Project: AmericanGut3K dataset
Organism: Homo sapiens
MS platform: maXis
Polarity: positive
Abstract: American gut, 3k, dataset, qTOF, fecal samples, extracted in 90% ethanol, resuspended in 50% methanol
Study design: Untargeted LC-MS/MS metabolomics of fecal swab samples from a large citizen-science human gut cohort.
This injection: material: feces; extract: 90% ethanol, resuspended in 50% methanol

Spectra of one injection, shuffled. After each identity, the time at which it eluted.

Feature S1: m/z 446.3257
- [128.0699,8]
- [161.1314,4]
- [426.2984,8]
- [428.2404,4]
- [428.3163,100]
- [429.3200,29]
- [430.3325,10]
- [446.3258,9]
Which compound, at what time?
The ion is C27H44NO4+. Likely class: Steroids and steroid derivatives. It comes off at 3.9 min.
Fragment ions: 446.3258 C27H44NO4+ precursor; 428.3163 C27H42NO3+; 128.0699 C6H10NO2+

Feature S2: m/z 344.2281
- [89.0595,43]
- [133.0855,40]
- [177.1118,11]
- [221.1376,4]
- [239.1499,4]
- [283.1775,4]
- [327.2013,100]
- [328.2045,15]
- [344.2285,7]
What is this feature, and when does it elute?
C14H30O8, seen as [M+NH4]+; assigned to heptaethylene glycol, OCCOCCOCCOCCOCCOCCOCCO. It comes off at 2.2 min.
Candidates for C14H30O8 [M+NH4]+, with the chance of each: heptaethylene glycol, OCCOCCOCCOCCOCCOCCOCCO 0.97; other 0.03
Fragment ions: 344.2285 C14H34NO8+ precursor; 327.2013 C14H31O8+; 177.1118 C8H17O4+; 89.0595 C4H9O2+

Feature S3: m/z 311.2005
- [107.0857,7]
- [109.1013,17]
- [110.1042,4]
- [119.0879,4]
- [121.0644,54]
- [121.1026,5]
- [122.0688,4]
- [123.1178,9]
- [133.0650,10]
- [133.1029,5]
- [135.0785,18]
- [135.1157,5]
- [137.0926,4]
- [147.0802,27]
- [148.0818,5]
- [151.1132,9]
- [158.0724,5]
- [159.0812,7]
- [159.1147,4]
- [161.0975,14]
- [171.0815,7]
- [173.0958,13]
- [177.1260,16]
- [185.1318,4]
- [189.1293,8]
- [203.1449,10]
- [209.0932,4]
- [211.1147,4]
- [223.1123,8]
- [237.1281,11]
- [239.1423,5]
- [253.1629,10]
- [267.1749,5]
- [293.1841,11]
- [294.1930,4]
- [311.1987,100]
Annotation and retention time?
The ion is C21H27O2+. Likely class: Steroids and steroid derivatives. Possibly formed in the source. It comes off at 4.1 min.
Fragment ions: 311.1987 C21H27O2+ precursor; 267.1749 C19H23O+; 239.1423 C17H19O+; 237.1281 C17H17O+; 223.1123 C16H15O+; 185.1318 C14H17+; 173.0958 C12H13O+; 159.0812 C11H11O+; 147.0802 C10H11O+; 133.0650 C9H9O+; 123.1178 C9H15+; 121.0644 C8H9O+; 109.1013 C8H13+; 107.0857 C8H11+

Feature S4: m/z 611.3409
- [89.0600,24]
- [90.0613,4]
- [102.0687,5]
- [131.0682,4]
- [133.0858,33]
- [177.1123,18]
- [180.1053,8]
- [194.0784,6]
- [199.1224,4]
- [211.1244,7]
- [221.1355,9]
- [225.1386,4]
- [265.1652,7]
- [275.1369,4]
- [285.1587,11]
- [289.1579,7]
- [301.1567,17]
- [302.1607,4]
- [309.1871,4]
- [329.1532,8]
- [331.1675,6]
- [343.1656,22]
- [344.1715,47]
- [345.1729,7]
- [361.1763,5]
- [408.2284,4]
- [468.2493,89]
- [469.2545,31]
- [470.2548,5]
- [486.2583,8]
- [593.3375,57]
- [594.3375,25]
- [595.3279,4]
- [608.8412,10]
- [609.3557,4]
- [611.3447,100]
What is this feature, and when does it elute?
Ion C33H47N4O7+, likely [M+H]+ of C33H46N4O7; structure open. Likely class: Tetrapyrroles and derivatives. It comes off at 3.6 min.
Fragment ions: 611.3447 C33H47N4O7+ precursor; 486.2583 C26H36N3O6+; 468.2493 C26H34N3O5+; 408.2284 C24H30N3O3+; 361.1763 C19H25N2O5+; 344.1715 C16H26NO7+; 343.1656 C19H23N2O4+; 329.1532 C23H21O2+; 301.1567 C20H19N3+•; 289.1579 C21H21O+; 285.1587 C17H21N2O2+; 225.1386 C15H17N2+; 199.1224 C13H15N2+

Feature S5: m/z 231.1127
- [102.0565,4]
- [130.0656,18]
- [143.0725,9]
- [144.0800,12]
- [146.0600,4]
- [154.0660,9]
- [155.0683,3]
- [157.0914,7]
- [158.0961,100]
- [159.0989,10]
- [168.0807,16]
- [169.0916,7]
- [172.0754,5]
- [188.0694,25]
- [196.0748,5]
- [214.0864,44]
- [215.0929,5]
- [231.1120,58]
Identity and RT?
Level 2: Tetrahydroharman-3-carboxylic acid | C13H14N2O2 | [M+H]+ | CC1NC(C(=O)O)Cc2c1[nH]c1ccccc21. Belongs to Alkaloids and derivatives / Harmala alkaloids. It comes off at 2.1 min.
Fragment ions: 231.1120 C13H15N2O2+ precursor; 214.0864 C13H12NO2+; 196.0748 C13H10NO+; 168.0807 C12H10N+; 158.0961 C11H12N+; 154.0660 C11H8N+; 146.0600 C9H8NO+; 144.0800 C10H10N+; 130.0656 C9H8N+ indolylmethyl (quinolinium)

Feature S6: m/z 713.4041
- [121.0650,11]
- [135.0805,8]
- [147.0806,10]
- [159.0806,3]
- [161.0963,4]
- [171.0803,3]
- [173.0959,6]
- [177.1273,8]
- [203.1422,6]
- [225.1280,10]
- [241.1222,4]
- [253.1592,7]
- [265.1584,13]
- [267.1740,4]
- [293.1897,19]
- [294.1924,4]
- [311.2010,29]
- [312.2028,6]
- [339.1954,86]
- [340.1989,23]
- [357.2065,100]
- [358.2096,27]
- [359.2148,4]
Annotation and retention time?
The ion is C44H57O8+. Likely class: Steroids and steroid derivatives. It comes off at 4.1 min.
Fragment ions: 357.2065 C22H29O4+; 339.1954 C22H27O3+; 311.2010 C21H27O2+; 293.1897 C21H25O+; 267.1740 C19H23O+; 265.1584 C19H21O+; 253.1592 C18H21O+; 241.1222 C16H17O2+; 225.1280 C16H17O+; 203.1422 C14H19O+; 177.1273 C12H17O+; 173.0959 C12H13O+; 161.0963 C11H13O+; 147.0806 C10H11O+; 135.0805 C9H11O+; 121.0650 C8H9O+

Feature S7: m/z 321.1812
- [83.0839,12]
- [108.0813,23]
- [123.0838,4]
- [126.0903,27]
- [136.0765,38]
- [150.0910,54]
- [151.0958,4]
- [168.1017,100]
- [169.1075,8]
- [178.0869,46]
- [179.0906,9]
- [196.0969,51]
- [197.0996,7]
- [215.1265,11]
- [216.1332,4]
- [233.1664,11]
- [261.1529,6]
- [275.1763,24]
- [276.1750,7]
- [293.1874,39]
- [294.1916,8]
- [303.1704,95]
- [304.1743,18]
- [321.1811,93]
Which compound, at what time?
Ion C17H25N2O4+, likely [M+H]+ of C17H24N2O4; structure open. It comes off at 3.4 min.
Fragment ions: 321.1811 C17H25N2O4+ precursor; 303.1704 C17H23N2O3+; 275.1763 C16H23N2O2+; 196.0969 C10H14NO3+; 178.0869 C10H12NO2+; 168.1017 C9H14NO2+; 150.0910 C9H12NO+; 136.0765 C8H10NO+; 108.0813 C7H10N+

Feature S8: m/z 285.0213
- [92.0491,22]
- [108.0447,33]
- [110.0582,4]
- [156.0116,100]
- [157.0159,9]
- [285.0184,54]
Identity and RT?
Tentative: Sulfachloropyridazine (C10H9ClN4O2S, [M+H]+), Nc1ccc(S(=O)(=O)Nc2ccc(Cl)nn2)cc1, or a close isomer. Alternative with the same formula: Sulfaclozine (Nc1ccc(S(=O)(=O)Nc2cncc(Cl)n2)cc1). (Benzenoids > Benzene and substituted derivatives). It comes off at 2.7 min.
Fragment ions: 285.0184 C10H10ClN4O2S+ precursor; 156.0116 C6H6NO2S+; 108.0447 C6H6NO+; 92.0491 C6H6N+

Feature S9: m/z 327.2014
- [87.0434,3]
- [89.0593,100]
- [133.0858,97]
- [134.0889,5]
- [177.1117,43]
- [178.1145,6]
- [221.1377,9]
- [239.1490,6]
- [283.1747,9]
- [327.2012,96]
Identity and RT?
The ion is C14H31O8+. Likely class: Organooxygen compounds. It comes off at 2.3 min.
Fragment ions: 327.2012 C14H31O8+ precursor; 283.1747 C12H27O7+; 239.1490 C10H23O6+; 221.1377 C10H21O5+; 177.1117 C8H17O4+; 89.0593 C4H9O2+

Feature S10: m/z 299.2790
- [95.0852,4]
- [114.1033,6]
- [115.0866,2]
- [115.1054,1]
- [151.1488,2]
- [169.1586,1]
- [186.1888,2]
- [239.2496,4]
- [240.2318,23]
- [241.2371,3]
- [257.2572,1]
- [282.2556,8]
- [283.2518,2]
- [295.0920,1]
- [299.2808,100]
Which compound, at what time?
Ion C16H35N4O+, likely [M+H]+ of C16H34N4O; structure open. It comes off at 4.7 min.
Candidates for C16H34N4O [M+H]+, with the chance of each: N-[4-(diaminomethylideneamino)butyl]undecanamide, CCCCCCCCCCC(=O)NCCCCNC(=N)N (in silico) 0.07; other 0.93
Fragment ions: 299.2808 C16H35N4O+ precursor; 240.2318 C15H30NO+; 169.1586 C11H21O+; 151.1488 C11H19+; 115.0866 C5H11N2O+; 114.1033 C5H12N3+; 95.0852 C7H11+
